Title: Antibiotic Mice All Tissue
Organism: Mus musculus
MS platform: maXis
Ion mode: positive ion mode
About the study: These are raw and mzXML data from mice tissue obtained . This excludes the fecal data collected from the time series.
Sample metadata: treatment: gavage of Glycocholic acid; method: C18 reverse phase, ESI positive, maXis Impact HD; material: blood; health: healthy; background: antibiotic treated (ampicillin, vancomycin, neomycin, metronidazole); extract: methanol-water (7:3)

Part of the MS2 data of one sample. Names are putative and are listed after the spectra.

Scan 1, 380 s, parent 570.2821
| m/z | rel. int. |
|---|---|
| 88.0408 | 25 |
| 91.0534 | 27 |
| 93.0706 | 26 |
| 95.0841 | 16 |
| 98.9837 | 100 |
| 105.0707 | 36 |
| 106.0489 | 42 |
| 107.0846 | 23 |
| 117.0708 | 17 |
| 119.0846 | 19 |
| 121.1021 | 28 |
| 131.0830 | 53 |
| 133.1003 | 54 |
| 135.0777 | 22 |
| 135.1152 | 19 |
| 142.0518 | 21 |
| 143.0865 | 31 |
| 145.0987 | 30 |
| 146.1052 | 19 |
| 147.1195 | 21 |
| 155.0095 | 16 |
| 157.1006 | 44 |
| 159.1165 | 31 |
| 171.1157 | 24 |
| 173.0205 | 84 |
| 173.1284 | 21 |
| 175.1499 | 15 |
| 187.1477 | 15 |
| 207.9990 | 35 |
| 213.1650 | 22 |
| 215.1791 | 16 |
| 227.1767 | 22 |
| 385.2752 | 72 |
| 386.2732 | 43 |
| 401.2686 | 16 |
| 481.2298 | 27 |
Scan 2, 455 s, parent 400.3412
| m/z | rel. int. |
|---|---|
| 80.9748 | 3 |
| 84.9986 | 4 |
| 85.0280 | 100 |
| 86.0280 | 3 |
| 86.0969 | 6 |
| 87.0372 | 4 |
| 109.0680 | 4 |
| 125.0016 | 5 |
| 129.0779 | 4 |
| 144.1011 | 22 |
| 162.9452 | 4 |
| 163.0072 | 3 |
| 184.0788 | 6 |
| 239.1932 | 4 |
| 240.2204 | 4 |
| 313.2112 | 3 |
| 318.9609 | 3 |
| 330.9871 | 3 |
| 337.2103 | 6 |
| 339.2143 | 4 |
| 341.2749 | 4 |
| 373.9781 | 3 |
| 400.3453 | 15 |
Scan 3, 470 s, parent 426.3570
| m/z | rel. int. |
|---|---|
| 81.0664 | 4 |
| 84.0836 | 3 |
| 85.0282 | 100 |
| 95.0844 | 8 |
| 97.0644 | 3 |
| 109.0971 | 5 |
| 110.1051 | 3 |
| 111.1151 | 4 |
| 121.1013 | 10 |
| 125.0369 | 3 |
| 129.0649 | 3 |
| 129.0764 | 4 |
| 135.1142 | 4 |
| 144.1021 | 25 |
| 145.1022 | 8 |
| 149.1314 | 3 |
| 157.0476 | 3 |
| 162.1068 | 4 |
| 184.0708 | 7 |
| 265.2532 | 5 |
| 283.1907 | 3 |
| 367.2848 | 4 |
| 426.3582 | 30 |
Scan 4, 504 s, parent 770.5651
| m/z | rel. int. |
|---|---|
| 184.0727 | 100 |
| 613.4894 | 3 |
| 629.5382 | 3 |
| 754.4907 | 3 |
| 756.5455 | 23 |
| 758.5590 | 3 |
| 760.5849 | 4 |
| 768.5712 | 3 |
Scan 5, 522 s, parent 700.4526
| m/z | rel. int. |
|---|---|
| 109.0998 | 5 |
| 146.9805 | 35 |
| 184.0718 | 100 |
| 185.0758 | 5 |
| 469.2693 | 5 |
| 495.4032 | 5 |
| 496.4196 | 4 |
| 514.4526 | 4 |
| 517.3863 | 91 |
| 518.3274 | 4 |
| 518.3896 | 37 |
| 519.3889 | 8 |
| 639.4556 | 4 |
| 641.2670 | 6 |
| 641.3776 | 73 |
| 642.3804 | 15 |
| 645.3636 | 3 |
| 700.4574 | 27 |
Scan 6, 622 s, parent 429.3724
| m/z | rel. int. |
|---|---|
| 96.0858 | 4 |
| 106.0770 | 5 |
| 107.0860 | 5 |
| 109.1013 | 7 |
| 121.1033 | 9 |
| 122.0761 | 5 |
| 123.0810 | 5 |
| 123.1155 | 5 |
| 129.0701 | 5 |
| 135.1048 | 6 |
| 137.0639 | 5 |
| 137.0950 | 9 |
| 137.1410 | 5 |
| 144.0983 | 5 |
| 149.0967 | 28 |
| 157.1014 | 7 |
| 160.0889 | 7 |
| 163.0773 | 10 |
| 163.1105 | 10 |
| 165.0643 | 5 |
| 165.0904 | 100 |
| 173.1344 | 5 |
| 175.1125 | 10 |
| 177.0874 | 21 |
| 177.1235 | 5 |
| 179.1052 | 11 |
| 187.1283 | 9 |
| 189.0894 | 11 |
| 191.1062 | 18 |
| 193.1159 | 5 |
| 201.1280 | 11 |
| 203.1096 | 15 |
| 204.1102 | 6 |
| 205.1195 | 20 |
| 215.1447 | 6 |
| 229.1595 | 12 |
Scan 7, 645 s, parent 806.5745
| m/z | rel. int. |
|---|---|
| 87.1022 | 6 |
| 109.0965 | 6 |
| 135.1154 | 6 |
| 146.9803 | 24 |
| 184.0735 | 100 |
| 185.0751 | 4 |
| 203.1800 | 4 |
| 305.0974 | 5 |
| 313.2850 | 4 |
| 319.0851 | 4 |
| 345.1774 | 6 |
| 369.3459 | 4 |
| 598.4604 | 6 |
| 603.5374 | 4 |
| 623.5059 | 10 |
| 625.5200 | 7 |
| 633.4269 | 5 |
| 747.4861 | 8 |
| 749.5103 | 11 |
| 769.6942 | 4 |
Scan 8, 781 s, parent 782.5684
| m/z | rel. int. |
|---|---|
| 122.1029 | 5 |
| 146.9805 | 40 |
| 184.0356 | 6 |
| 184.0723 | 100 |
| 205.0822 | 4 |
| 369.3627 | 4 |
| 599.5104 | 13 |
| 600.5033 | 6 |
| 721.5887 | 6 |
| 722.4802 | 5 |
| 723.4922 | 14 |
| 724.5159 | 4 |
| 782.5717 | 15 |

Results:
1 (570.2821): Level 3: C28H44NO9P | [M+H]+ | LPS 22:6 or isomer.
Annotated peaks: 385.2752: C25H37O3+; 213.1650: C16H21+; 187.1477: C14H19+; 173.0205: C3H10O6P+; 171.1157: C13H15+; 159.1165: C12H15+; 157.1006: C12H13+; 155.0095: C3H8O5P+; 133.1003: C10H13+; 121.1021: C9H13+; 119.0846: C9H11+; 117.0708: C9H9+; 107.0846: C8H11+; 106.0489: C3H8NO3+; 105.0707: C8H9+; 98.9837: H4O4P+; 95.0841: C7H11+; 93.0706: C7H9+; 91.0534: C7H7+
2 (400.3412): The ion is C23H46NO4+. Class: Fatty Acyls.
Annotated peaks: 400.3453: C23H46NO4+ precursor; 144.1011: C7H14NO2+; 86.0969: C5H12N+; 85.0280: C4H5O2+
3 (426.3570): Fragments are those of a acylcarnitine. Mass fits CAR 18:1, C25H47NO4, as [M+H]+. The chain is known only by its carbons and double bonds.
Annotated peaks: 426.3582: C25H48NO4+ precursor; 367.2848: C22H39O4+; 265.2532: C18H33O+; 144.1021: C7H14NO2+; 121.1013: C9H13+; 95.0844: C7H11+; 85.0282: C4H5O2+
4 (770.5651): The ion is C43H81NO8P+. Class: Glycerophospholipids.
5 (700.4526): The ion is C35H68NNaO9P+.
Annotated peaks: 700.4574: C35H68NNaO9P+ precursor; 641.3776: C32H59NaO9P+; 469.2693: C23H43NaO6P+; 146.9805: C2H5NaO4P+; 109.0998: C8H13+
6 (429.3724): The ion is C29H49O2+.
Annotated peaks: 229.1595: C16H21O+; 201.1280: C14H17O+; 191.1062: C12H15O2+; 189.0894: C12H13O2+; 179.1052: C11H15O2+; 175.1125: C12H15O+; 165.0904: C10H13O2+; 163.1105: C11H15O+; 157.1014: C12H13+; 149.0967: C10H13O+; 137.0950: C9H13O+; 129.0701: C10H9+; 123.1155: C9H15+; 123.0810: C8H11O+; 109.1013: C8H13+; 107.0860: C8H11+
7 (806.5745): Ion C46H81NO8P+, likely [M+H]+ of C46H80NO8P; structure open.
Annotated peaks: 749.5103: C43H74O8P+; 633.4269: C37H62O6P+; 598.4604: C34H65NO5P+; 305.0974: C23H13O+; 203.1800: C15H23+; 135.1154: C10H15+
8 (782.5684): The ion is C42H82NNaO8P+.
Annotated peaks: 782.5717: C42H82NNaO8P+ precursor; 723.4922: C39H73NaO8P+; 205.0822: C10H14NaO3+; 146.9805: C2H5NaO4P+
